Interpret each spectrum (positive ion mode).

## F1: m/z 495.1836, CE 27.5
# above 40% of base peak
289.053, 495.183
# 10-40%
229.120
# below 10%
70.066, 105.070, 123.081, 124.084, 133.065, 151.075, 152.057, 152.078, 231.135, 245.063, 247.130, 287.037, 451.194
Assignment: Assigned ions: 451.194 C21H32NaO9+, 289.053 C9H14NaO9+, 287.037 C9H12NaO9+, 229.120 C13H18NaO2+, 151.075 C9H11O2+, 123.081 C8H11O+. C22H32NaO11+; most likely C22H32O11 as [M+Na]+. No structure assigned. (p = 0.96).

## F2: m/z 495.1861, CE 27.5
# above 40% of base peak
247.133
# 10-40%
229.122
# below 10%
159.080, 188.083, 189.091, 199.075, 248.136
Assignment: Ion C24H31O11+; neutral C24H30O11, RDBE 10; structure open.

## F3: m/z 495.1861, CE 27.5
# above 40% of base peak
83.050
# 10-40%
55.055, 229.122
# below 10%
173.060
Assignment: Ion formula probably C24H31O11+. (p = 0.81).

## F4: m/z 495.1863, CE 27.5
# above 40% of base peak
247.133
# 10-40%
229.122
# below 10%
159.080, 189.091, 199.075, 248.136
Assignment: Unassigned.

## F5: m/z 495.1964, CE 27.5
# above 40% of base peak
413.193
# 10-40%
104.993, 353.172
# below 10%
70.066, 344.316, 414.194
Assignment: Unknown.

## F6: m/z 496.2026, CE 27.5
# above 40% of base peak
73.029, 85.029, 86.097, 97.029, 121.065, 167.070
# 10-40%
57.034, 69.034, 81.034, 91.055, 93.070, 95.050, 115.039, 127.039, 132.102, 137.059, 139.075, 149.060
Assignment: Main product ions: 167.070 C9H11O3+, 73.029 C3H5O2+. The ion is C20H34NO13+. (p = 0.99).

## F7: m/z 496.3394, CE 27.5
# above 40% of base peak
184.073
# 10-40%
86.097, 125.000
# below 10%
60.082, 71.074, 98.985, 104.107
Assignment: Lipid: LPC 16:0 (C24H50NO7P, [M+H]+). The spectrum gives chain length, not branching or attachment site.

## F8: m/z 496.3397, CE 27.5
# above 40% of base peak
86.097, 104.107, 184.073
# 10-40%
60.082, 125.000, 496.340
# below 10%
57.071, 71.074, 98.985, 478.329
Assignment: [M+H]+ of LPC 16:0, C24H50NO7P (rule-based lipid annotation). Branching and the place of the chain on the backbone are not determined.

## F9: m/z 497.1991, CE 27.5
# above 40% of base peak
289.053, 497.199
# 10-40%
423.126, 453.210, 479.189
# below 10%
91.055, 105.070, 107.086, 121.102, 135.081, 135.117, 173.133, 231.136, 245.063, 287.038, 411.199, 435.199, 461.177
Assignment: C22H34NaO11+; most likely C22H34O11 as [M+Na]+. No structure assigned. (p = 0.99).

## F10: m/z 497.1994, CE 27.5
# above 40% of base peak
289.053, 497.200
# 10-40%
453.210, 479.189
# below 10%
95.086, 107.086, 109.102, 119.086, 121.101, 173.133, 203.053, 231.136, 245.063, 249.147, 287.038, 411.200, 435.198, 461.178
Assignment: C22H34NaO11+; most likely C22H34O11 as [M+Na]+. No structure assigned. (p = 0.98).

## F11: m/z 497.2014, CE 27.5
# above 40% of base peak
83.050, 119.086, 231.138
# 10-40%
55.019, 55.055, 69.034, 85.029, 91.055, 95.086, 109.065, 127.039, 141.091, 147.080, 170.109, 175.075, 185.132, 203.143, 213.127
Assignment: The ion is C24H33O11+. (p = 0.98).

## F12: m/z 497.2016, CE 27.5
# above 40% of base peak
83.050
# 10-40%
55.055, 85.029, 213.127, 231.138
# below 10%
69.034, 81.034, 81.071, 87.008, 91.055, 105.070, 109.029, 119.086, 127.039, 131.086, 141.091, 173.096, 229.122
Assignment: The ion is C24H33O11+. (p = 0.98).

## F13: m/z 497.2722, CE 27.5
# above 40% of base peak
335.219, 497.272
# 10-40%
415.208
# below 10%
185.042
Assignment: C24H42NaO9+; most likely C24H42O9 as [M+Na]+. No structure assigned. (p = 0.97).

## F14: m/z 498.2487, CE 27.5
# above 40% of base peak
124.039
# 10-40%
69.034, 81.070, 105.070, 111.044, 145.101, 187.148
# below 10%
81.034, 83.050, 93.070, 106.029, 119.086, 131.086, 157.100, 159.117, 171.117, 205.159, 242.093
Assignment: Fragments: 187.148 C14H19+, 124.039 C6H6NO2+, 111.044 C6H7O2+, 69.034 C4H5O+. C28H36NO7+; most likely C28H35NO7 as [M+H]+. No structure assigned. (p = 0.95).

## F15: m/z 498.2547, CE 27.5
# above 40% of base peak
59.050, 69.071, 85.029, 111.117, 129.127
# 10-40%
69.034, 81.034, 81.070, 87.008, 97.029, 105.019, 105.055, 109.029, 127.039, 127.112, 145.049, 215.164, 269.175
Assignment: C21H40NO12+; most likely C21H36O12 as [M+NH4]+. No structure assigned. (p = 0.98).

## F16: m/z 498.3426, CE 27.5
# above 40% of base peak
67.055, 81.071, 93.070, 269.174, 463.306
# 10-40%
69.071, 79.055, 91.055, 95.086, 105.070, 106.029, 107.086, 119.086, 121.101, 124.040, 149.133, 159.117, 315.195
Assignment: C27H48NO7+; most likely C27H44O7 as [M+NH4]+. No structure assigned. (p = 0.98).

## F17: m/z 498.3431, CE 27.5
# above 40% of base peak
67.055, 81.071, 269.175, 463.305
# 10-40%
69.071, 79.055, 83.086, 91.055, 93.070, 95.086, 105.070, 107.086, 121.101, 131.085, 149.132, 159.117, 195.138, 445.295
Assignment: Fragment formulas: 463.305 C27H43O6+, 81.071 C6H9+. C27H48NO7+; most likely C27H44O7 as [M+NH4]+. No structure assigned. (p = 0.99).

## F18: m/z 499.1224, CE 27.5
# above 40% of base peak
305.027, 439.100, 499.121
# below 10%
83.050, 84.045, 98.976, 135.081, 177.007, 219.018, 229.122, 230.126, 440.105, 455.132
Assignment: No annotation.

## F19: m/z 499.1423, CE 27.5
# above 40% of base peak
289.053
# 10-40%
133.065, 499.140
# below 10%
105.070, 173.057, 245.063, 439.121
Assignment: C20H28NaO13+; most likely C20H28O13 as [M+Na]+. No structure assigned. Likely class: Prenol lipids. (p = 0.99).
Possible structures for C20H28O13 [M+Na]+ (probability): CC(=O)OC1(C)CCC2(O)C=COC(OC3OC(COC(=O)CC(=O)O)C(O)C(O)C3O)C21 (in silico) 8%; CC(=O)OC1(C)CC(O)C2C=COC(OC3OC(COC(=O)CC(=O)O)C(O)C(O)C3O)C21 (in silico) 7%; other 85%

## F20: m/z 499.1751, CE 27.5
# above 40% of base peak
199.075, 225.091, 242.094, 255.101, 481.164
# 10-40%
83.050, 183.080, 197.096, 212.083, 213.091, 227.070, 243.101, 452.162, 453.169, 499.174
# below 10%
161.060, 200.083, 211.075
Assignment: Main product ions: 481.164 C30H25O6+, 255.101 C16H15O3+, 225.091 C15H13O2+, 199.075 C13H11O2+. The ion is C30H27O7+. (p = 0.96).

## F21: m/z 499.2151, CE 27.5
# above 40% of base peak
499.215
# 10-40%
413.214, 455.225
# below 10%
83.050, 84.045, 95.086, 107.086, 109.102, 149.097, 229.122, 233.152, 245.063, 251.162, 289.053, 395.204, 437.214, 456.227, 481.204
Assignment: C22H36NaO11+; most likely C22H36O11 as [M+Na]+. No structure assigned. (p = 0.92).

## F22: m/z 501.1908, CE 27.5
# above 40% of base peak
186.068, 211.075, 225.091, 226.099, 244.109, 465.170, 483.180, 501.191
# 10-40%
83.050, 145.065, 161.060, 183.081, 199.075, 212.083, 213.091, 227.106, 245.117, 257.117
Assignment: The ion is C30H29O7+. (p = 0.98).

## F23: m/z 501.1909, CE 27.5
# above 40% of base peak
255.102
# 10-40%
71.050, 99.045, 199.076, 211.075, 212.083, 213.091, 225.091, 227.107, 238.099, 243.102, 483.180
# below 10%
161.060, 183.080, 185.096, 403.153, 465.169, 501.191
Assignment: The ion is C30H29O7+. (p = 0.99).

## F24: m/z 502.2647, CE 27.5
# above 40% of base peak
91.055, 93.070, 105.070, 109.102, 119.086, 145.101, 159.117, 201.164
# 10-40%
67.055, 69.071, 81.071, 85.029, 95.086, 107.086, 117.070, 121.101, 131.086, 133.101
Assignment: C24H40NO10+; most likely C24H36O10 as [M+NH4]+. No structure assigned. (p = 0.97).

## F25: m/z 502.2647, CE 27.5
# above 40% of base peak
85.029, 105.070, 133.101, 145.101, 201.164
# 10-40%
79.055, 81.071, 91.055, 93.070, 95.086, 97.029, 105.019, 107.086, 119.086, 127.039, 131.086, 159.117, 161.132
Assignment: Main product ions: 145.101 C11H13+, 105.070 C8H9+. C24H40NO10+; most likely C24H36O10 as [M+NH4]+. No structure assigned. Likely class: Prenol lipids. (p = 0.96).

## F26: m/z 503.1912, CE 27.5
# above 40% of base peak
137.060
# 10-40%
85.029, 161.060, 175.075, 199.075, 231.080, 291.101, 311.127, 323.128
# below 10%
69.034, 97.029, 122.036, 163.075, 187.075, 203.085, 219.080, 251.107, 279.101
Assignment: The ion is C26H31O10+. Likely class: 2-arylbenzofuran flavonoids. (p = 1.00).

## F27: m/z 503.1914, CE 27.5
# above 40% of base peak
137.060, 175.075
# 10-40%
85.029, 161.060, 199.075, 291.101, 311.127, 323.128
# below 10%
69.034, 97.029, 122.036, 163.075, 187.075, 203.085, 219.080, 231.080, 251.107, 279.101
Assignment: Fragments: 323.128 C20H19O4+, 311.127 C19H19O4+, 199.075 C13H11O2+, 175.075 C11H11O2+, 137.060 C8H9O2+, 85.029 C4H5O2+. The ion is C26H31O10+. (p = 1.00).

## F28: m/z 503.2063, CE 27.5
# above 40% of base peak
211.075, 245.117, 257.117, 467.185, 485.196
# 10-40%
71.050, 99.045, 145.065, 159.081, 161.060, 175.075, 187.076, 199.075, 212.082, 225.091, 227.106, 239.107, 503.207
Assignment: The ion is C30H31O7+. (p = 0.98).

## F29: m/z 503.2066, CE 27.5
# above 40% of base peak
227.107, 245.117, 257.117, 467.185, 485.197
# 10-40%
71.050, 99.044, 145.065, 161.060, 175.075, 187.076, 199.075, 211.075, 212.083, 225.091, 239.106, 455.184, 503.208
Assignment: The ion is C30H31O7+. (p = 0.98).

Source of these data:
Species named by the depositors: Leonurus japonicus
Acquired on: Q Exactive
Title: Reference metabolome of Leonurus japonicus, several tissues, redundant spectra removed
